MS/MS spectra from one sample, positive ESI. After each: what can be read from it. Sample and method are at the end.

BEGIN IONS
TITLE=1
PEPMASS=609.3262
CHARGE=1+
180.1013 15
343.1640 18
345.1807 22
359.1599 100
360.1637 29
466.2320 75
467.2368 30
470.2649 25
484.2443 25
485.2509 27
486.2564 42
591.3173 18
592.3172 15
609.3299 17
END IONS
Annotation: Ion C33H45N4O7+, likely [M+H]+ of C33H44N4O7; structure open. Class: Tetrapyrroles and derivatives. Elutes at 294 s.
Fragment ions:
  609.3299 precursor
  591.3173 C33H43N4O6+ (loss of H2O)
  485.2509 C28H37O7+ (loss of C5H8N4)
  484.2443 C26H34N3O6+ (loss of C7H11NO)
  470.2649 C26H36N3O5+ (loss of C7H9NO2)
  466.2320 C26H32N3O5+ (loss of C7H13NO2)
  359.1599 C19H23N2O5+
  345.1807 C19H25N2O4+
  343.1640 C19H23N2O4+
  180.1013 C10H14NO2+

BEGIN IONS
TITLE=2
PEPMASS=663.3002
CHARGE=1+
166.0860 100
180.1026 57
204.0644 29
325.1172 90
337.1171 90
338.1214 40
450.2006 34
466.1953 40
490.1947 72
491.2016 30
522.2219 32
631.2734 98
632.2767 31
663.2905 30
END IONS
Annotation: Ion C35H43N4O9+, likely [M+H]+ of C35H42N4O9; structure open. Elutes at 302 s.
Ranked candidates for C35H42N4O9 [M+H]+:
  COC(=O)C1C(=O)c2c([nH]c(Cc3[nH]c(C=O)c(C)c3CCO)c2C)C1c1[nH]c(CC2NC(=O)C(CCO)=C2C)c(C)c1CCC(=O)O (in silico) 0.22
  not listed 0.78
Fragment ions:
  631.2734 C34H39N4O8+ (loss of CH4O)
  522.2219 C28H32N3O7+ (loss of C7H11NO2)
  491.2016 C24H31N2O9+ (loss of C11H12N2)
  466.1953 C25H28N3O6+ (loss of C10H15NO3)
  450.2006 C25H28N3O5+
  337.1171 C19H17N2O4+
  325.1172 C18H17N2O4+
  180.1026 C10H14NO2+
  166.0860 C9H12NO2+

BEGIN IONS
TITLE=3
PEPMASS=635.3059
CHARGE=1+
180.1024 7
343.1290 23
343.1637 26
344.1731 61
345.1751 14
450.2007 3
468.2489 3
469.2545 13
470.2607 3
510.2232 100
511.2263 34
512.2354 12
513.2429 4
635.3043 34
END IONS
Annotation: Ion C34H43N4O8+, likely [M+H]+ of C34H42N4O8; structure open. Class: Tetrapyrroles and derivatives. Elutes at 303 s.
Fragment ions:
  635.3043 precursor
  510.2232 C27H32N3O7+ (loss of C7H11NO)
  469.2545 C23H37N2O8+ (loss of C11H6N2)
  344.1731 C19H24N2O4+•
  343.1637 C19H23N2O4+
  343.1290 C18H19N2O5+
  180.1024 C10H14NO2+

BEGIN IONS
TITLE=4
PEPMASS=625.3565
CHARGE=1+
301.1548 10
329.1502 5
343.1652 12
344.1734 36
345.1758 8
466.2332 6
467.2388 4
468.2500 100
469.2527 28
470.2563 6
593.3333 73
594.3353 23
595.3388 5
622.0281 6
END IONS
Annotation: Ion C34H49N4O7+, likely [M+H]+ of C34H48N4O7; structure open. Elutes at 309 s.
Fragment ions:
  593.3333 C33H45N4O6+ (loss of CH4O)
  468.2500 C26H34N3O5+ (loss of C8H15NO2)
  466.2332 C26H32N3O5+ (loss of C8H17NO2)
  343.1652 C19H23N2O4+
  329.1502 C18H21N2O4+
  301.1548 C17H21N2O3+

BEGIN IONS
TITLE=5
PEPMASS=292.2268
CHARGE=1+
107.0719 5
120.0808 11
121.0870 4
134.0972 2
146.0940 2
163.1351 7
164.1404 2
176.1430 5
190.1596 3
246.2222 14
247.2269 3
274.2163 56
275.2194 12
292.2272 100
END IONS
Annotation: Ion C18H30NO2+, likely [M+H]+ of C18H29NO2; structure open. Elutes at 319 s.
Fragment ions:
  292.2272 precursor
  274.2163 C18H28NO+ (loss of H2O)
  246.2222 C17H28N+ (loss of CH2O2)
  190.1596 C13H20N+ (loss of C5H10O2)
  176.1430 C12H18N+ (loss of C6H12O2)
  163.1351 C11H17N+•
  134.0972 C9H12N+ (loss of C9H18O2)
  120.0808 C8H10N+ (loss of C10H20O2)

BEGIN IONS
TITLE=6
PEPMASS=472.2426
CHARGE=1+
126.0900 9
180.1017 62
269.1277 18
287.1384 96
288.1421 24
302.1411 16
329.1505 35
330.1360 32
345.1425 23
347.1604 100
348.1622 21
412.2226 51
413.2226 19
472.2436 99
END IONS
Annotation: Ion C25H34N3O6+, likely [M+H]+ of C25H33N3O6; structure open. Elutes at 333 s.
Fragment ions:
  472.2436 precursor
  412.2226 C23H30N3O4+ (loss of C2H4O2)
  347.1604 C18H23N2O5+ (loss of C7H11NO)
  345.1425 C18H21N2O5+ (loss of C7H13NO)
  329.1505 C18H21N2O4+ (loss of C7H13NO2)
  287.1384 C16H19N2O3+ (loss of C9H15NO3)
  269.1277 C16H17N2O2+
  180.1017 C10H14NO2+

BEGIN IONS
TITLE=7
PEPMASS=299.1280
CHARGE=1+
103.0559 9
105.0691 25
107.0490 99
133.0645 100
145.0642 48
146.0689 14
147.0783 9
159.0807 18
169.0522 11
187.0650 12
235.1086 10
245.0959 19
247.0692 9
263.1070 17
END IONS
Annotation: Tentative: Enterolactone (C18H18O4, [M+H]+), O=C1OCC(Cc2cccc(O)c2)C1Cc1cccc(O)c1, or a close isomer. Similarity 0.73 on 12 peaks. Elutes at 349 s.
Fragment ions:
  263.1070 C18H15O2+ (loss of 2 H2O)
  245.0959 C18H13O+ (loss of 3 H2O)
  159.0807 C11H11O+ (loss of C7H8O3)
  145.0642 C10H9O+ (loss of C8H10O3)
  133.0645 C9H9O+ (loss of C9H10O3)
  107.0490 C7H7O+ (loss of C11H12O3)
  105.0691 C8H9+ (loss of C10H10O4)

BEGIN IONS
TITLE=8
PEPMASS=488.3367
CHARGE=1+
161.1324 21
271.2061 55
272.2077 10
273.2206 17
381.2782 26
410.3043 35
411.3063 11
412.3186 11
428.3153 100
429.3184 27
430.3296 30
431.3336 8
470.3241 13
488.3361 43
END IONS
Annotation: Composition C29H46NO5+; not identified further. Elutes at 378 s.
Fragment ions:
  488.3361 precursor
  470.3241 C29H44NO4+ (loss of H2O)
  430.3296 C27H44NO3+ (loss of C2H2O2)
  428.3153 C27H42NO3+ (loss of C2H4O2)
  410.3043 C27H40NO2+ (loss of C2H6O3)
  381.2782 C26H37O2+ (loss of C3H9NO3)
  273.2206 C19H29O+
  271.2061 C19H27O+
  161.1324 C12H17+

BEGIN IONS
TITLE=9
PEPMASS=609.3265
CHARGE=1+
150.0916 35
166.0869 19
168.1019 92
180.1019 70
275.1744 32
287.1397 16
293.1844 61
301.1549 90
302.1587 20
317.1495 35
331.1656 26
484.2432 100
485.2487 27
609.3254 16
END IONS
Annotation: Ion C33H45N4O7+, likely [M+H]+ of C33H44N4O7; structure open. Class: Tetrapyrroles and derivatives. Elutes at 381 s.
Ranked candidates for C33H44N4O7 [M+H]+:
  CCC1=C(C)C(Cc2[nH]c(Cc3[nH]c(CC4NC(=O)C(C)=C4CCO)c(C)c3CCC(=O)O)c(CCC(=O)O)c2C)NC1=O 0.13
  not listed 0.87
Fragment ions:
  609.3254 precursor
  484.2432 C26H34N3O6+ (loss of C7H11NO)
  331.1656 C18H23N2O4+
  317.1495 C17H21N2O4+
  301.1549 C17H21N2O3+
  293.1844 C16H25N2O3+
  287.1397 C16H19N2O3+
  275.1744 C16H23N2O2+
  180.1019 C10H14NO2+
  168.1019 C9H14NO2+
  166.0869 C9H12NO2+
  150.0916 C9H12NO+

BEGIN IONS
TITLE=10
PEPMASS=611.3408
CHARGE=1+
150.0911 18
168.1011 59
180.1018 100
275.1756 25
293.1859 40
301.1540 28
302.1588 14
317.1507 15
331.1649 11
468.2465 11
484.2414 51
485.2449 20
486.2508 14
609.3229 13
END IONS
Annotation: Ion C33H47N4O7+, likely [M+H]+ of C33H46N4O7; structure open. Elutes at 383 s.
Fragment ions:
  484.2414 C26H34N3O6+ (loss of C7H13NO)
  468.2465 C26H34N3O5+ (loss of C7H13NO2)
  331.1649 C18H23N2O4+
  317.1507 C17H21N2O4+
  301.1540 C17H21N2O3+
  293.1859 C16H25N2O3+
  275.1756 C16H23N2O2+
  180.1018 C10H14NO2+
  168.1011 C9H14NO2+
  150.0911 C9H12NO+

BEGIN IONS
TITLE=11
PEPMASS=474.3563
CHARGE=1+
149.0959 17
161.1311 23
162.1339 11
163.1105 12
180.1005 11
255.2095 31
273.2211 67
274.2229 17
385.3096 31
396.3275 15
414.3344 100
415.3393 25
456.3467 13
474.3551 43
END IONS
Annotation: Composition C29H48NO4+; not identified further. Class: Steroids and steroid derivatives. Elutes at 391 s.
Fragment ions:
  474.3551 precursor
  456.3467 C29H46NO3+ (loss of H2O)
  414.3344 C27H44NO2+ (loss of C2H4O2)
  396.3275 C27H42NO+ (loss of C2H6O3)
  385.3096 C26H41O2+ (loss of C3H7NO2)
  273.2211 C19H29O+
  255.2095 C19H27+
  149.0959 C10H13O+

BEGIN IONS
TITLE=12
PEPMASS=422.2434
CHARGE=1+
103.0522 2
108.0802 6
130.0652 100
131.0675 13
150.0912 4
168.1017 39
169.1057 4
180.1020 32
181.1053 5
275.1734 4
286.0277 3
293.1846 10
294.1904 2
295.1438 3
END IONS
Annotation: Ion C25H32N3O3+, likely [M+H]+ of C25H31N3O3; structure open. Elutes at 409 s.
Fragment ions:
  293.1846 C16H25N2O3+ (loss of C9H7N)
  180.1020 C10H14NO2+
  168.1017 C9H14NO2+
  150.0912 C9H12NO+
  130.0652 C9H8N+
  108.0802 C7H10N+

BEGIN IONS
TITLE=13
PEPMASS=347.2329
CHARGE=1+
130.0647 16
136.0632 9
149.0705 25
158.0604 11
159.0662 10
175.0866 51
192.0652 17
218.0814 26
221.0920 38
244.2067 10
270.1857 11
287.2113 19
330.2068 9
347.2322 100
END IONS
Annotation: Ion C20H31N2O3+, likely [M+H]+ of C20H30N2O3; structure open. Elutes at 412 s.
Fragment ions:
  347.2322 precursor
  330.2068 C20H28NO3+ (loss of NH3)
  287.2113 C18H27N2O+ (loss of C2H4O2)
  270.1857 C18H24NO+ (loss of C2H7NO2)
  244.2067 C17H26N+ (loss of C3H5NO3)
  221.0920 C11H13N2O3+ (loss of C9H18)
  218.0814 C12H12NO3+ (loss of C8H19N)
  192.0652 C10H10NO3+ (loss of C10H21N)
  175.0866 C10H11N2O+ (loss of C10H20O2)
  158.0604 C10H8NO+ (loss of C10H23NO2)
  149.0705 C8H9N2O+ (loss of C12H22O2)
  136.0632 C7H8N2O+•
  130.0647 C9H8N+

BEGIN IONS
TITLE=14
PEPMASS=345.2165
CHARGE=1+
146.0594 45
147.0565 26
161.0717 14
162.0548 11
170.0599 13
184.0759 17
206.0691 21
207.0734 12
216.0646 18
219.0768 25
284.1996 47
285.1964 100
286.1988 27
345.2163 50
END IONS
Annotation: Ion C20H29N2O3+, likely [M+H]+ of C20H28N2O3; structure open. Elutes at 420 s.
Fragment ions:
  345.2163 precursor
  285.1964 C18H25N2O+ (loss of C2H4O2)
  284.1996 C19H26NO+ (loss of CH3NO2)
  219.0768 C11H11N2O3+ (loss of C9H18)
  216.0646 C12H10NO3+ (loss of C8H19N)
  206.0691 C10H10N2O3+•
  184.0759 C12H10NO+ (loss of C8H19NO2)
  170.0599 C11H8NO+ (loss of C9H21NO2)
  162.0548 C9H8NO2+ (loss of C11H21NO)
  161.0717 C9H9N2O+ (loss of C11H20O2)
  146.0594 C9H8NO+ (loss of C11H21NO2)

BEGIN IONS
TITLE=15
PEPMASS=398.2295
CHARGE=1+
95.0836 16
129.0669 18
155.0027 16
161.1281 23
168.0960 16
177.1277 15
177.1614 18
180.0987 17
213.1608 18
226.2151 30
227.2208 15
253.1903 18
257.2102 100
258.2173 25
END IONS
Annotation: lysophosphatidylethanolamine; LPE 12:0; C17H36NO7P; [M+H]+. Elutes at 423 s.
Fragment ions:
  257.2102 C15H29O3+ (loss of C2H8NO4P)
  226.2151 C14H28NO+ (loss of C3H9O6P)
  177.1277 C12H17O+

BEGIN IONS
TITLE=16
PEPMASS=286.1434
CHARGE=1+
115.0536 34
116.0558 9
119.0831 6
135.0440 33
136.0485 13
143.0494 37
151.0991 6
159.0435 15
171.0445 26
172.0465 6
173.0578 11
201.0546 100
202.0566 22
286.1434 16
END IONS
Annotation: Composition C17H20NO3+; not identified further. Class: Benzodioxoles. Elutes at 434 s.
Fragment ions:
  286.1434 precursor
  201.0546 C12H9O3+ (loss of C5H11N)
  171.0445 C11H7O2+ (loss of C6H13NO)
  159.0435 C10H7O2+ (loss of C7H13NO)
  143.0494 C10H7O+ (loss of C7H13NO2)
  135.0440 C8H7O2+ (loss of C9H13NO)
  115.0536 C9H7+ (loss of C8H13NO3)

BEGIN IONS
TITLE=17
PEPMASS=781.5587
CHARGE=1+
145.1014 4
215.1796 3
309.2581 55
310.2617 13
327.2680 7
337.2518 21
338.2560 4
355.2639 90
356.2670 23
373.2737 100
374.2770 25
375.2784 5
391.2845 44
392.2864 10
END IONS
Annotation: Composition C48H77O8+; not identified further. Elutes at 448 s.
Fragment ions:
  391.2845 C24H39O4+
  373.2737 C24H37O3+
  355.2639 C24H35O2+
  337.2518 C24H33O+
  327.2680 C23H35O+
  309.2581 C23H33+

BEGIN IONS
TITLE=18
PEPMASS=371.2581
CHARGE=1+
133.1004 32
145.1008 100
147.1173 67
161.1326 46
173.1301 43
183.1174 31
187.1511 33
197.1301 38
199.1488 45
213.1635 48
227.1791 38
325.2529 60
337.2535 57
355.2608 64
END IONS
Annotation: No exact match. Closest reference: 12-Ketolithocholic acid, CC(CCC(=O)O)C1CCC2C3CCC4CC(O)CCC4(C)C3CC(=O)C12C ([M+H-H2O]+ 373.2737), shifted by -2.0157 (-H2). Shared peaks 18, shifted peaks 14. Ion formula C24H35O3+. Treat the relationship as a lead only. Elutes at 453 s.
Fragment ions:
  325.2529 C23H33O+ (loss of CH2O2)
  227.1791 C17H23+ (loss of C7H12O3)
  213.1635 C16H21+ (loss of C8H14O3)
  199.1488 C15H19+ (loss of C9H16O3)
  183.1174 C14H15+ (loss of C10H20O3)
  161.1326 C12H17+
  147.1173 C11H15+
  145.1008 C11H13+
  133.1004 C10H13+

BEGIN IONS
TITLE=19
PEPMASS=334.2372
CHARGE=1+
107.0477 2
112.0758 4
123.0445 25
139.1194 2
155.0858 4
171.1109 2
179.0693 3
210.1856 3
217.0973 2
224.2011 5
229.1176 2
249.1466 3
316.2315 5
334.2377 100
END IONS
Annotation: Composition C20H32NO3+; not identified further. Elutes at 455 s.
Fragment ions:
  334.2377 precursor
  224.2011 C14H26NO+ (loss of C6H6O2)
  210.1856 C13H24NO+ (loss of C7H8O2)
  179.0693 C10H11O3+ (loss of C10H21N)
  155.0858 C12H11+ (loss of C8H21NO3)
  123.0445 C7H7O2+
  112.0758 C6H10NO+

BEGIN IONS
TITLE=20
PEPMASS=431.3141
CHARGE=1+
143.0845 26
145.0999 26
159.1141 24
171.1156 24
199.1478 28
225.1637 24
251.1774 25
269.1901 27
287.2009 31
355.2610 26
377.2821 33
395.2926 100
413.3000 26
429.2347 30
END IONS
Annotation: Composition C27H43O4+; not identified further. Elutes at 455 s.
Fragment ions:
  395.2926 C27H39O2+ (loss of 2 H2O)
  377.2821 C27H37O+ (loss of 3 H2O)
  355.2610 C24H35O2+ (loss of C3H8O2)
  287.2009 C19H27O2+ (loss of C8H16O2)
  269.1901 C19H25O+ (loss of C8H18O3)
  225.1637 C17H21+
  199.1478 C15H19+
  143.0845 C11H11+

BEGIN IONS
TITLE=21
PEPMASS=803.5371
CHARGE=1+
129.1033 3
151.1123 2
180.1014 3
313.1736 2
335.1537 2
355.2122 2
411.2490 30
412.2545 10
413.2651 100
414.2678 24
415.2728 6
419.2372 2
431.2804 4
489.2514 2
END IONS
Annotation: Composition C48H76NaO8+; not identified further. Class: Steroids and steroid derivatives. Elutes at 458 s.
Fragment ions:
  413.2651 C24H38NaO4+
  411.2490 C24H36NaO4+

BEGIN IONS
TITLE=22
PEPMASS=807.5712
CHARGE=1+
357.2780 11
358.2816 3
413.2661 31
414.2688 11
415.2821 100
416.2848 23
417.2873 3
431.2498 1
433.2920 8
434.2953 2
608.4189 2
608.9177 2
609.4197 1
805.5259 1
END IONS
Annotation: Composition C48H80NaO8+; not identified further. Elutes at 474 s.

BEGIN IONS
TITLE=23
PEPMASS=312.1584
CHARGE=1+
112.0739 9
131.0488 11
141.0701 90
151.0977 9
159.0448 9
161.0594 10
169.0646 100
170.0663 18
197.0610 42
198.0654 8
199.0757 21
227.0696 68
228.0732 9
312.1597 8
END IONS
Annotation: Composition C19H22NO3+; not identified further. Elutes at 479 s.
Fragment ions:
  312.1597 precursor
  227.0696 C14H11O3+ (loss of C5H11N)
  199.0757 C13H11O2+ (loss of C6H11NO)
  169.0646 C12H9O+ (loss of C7H13NO2)
  161.0594 C10H9O2+ (loss of C9H13NO)
  159.0448 C10H7O2+ (loss of C9H15NO)
  141.0701 C11H9+ (loss of C8H13NO3)
  131.0488 C9H7O+ (loss of C10H15NO2)

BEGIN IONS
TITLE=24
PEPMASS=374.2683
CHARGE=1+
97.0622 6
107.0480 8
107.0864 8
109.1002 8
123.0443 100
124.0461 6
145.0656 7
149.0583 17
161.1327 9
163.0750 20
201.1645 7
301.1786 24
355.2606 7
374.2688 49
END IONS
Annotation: Composition C23H36NO3+; not identified further. Elutes at 527 s.
Fragment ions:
  374.2688 precursor
  301.1786 C19H25O3+ (loss of C4H11N)
  201.1645 C15H21+ (loss of C8H15NO3)
  163.0750 C10H11O2+
  161.1327 C12H17+
  145.0656 C10H9O+
  123.0443 C7H7O2+
  109.1002 C8H13+
  107.0864 C8H11+

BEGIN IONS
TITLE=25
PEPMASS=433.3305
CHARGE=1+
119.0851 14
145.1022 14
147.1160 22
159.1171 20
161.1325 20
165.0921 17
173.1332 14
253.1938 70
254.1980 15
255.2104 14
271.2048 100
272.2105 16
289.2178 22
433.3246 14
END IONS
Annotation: Ion C27H45O4+, likely [M+H]+ of C27H44O4; structure open. Elutes at 529 s.
Ranked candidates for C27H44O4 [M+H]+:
  Gitogenin, CC1CCC2(OC1)OC1CC3C4CCC5CC(O)C(O)CC5(C)C4CCC3(C)C1C2C 0.10
  5beta-spirostan-1beta,3alpha-diol, CC1CCC2(OC1)OC1CC3C4CCC5CC(O)CC(O)C5(C)C4CCC3(C)C1C2C 0.09
  Rockogenin, CC1CCC2(OC1)OC1CC3C4CCC5CC(O)CCC5(C)C4CC(O)C3(C)C1C2C 0.08
  Chlorogenin, CC1CCC2(OC1)OC1CC3C4CC(O)C5CC(O)CCC5(C)C4CCC3(C)C1C2C 0.04
  not listed 0.69
Fragment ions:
  289.2178 C19H29O2+ (loss of C8H16O2)
  271.2048 C19H27O+ (loss of C8H18O3)
  255.2104 C19H27+ (loss of C8H18O4)
  173.1332 C13H17+
  161.1325 C12H17+
  159.1171 C12H15+
  147.1160 C11H15+
  119.0851 C9H11+

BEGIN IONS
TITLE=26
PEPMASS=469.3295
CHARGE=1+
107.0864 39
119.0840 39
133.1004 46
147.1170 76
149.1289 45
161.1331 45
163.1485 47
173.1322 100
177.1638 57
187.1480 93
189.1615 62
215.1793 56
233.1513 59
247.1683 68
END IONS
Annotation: Composition C30H45O4+; not identified further. Elutes at 530 s.
Fragment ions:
  247.1683 C16H23O2+
  215.1793 C16H23+
  187.1480 C14H19+
  177.1638 C13H21+
  173.1322 C13H17+
  163.1485 C12H19+
  161.1331 C12H17+
  147.1170 C11H15+
  133.1004 C10H13+
  107.0864 C8H11+

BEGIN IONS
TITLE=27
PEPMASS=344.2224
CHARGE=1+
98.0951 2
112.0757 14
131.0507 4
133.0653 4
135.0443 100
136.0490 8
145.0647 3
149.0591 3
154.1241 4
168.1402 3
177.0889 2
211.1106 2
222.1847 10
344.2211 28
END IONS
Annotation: Tentative: Piperolein B (C21H29NO3, [M+H]+), O=C(CCCCCCC=Cc1ccc2c(c1)OCO2)N1CCCCC1, or a close isomer. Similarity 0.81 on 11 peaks. Elutes at 547 s.
Fragment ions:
  344.2211 precursor
  222.1847 C14H24NO+ (loss of C7H6O2)
  149.0591 C9H9O2+ (loss of C12H21NO)
  145.0647 C10H9O+ (loss of C11H21NO2)
  135.0443 C8H7O2+
  133.0653 C9H9O+
  112.0757 C6H10NO+

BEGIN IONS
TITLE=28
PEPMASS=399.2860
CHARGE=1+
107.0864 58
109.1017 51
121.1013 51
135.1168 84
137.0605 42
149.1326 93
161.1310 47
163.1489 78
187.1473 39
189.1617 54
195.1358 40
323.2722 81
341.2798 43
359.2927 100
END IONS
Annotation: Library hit: Lithocholic acid; C24H40O3; [M+Na]+; CC(CCC(=O)O)C1CCC2C3CCC4CC(O)CCC4(C)C3CCC12C. Elutes at 556 s.
Fragment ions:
  341.2798 C22H38NaO+ (loss of C2H2O2)
  195.1358 C10H20NaO2+
  187.1473 C14H19+
  163.1489 C12H19+
  149.1326 C11H17+
  135.1168 C10H15+
  121.1013 C9H13+
  109.1017 C8H13+
  107.0864 C8H11+

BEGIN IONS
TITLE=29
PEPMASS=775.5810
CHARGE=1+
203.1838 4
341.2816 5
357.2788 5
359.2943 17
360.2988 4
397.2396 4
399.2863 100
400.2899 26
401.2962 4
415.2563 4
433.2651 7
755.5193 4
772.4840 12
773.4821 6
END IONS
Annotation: Composition C48H80NaO6+; not identified further. Elutes at 556 s.
Fragment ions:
  399.2863 C24H40NaO3+
  397.2396 C25H33O4+
  359.2943 C24H39O2+
  357.2788 C24H37O2+

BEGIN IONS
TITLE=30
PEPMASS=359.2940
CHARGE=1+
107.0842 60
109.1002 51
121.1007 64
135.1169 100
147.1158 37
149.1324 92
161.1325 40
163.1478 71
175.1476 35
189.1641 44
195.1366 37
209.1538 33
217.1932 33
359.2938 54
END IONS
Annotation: Composition C24H39O2+; not identified further. Class: Steroids and steroid derivatives. Elutes at 567 s.
Fragment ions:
  359.2938 precursor
  209.1538 C13H21O2+ (loss of C11H18)
  189.1641 C14H21+ (loss of C10H18O2)
  175.1476 C13H19+ (loss of C11H20O2)
  163.1478 C12H19+ (loss of C12H20O2)
  161.1325 C12H17+ (loss of C12H22O2)
  149.1324 C11H17+
  147.1158 C11H15+
  135.1169 C10H15+
  121.1007 C9H13+
  109.1002 C8H13+

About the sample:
Source: Homo sapiens
Mass spectrometer: maXis
Sample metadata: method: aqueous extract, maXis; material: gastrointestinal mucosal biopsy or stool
Data set: Human dataset
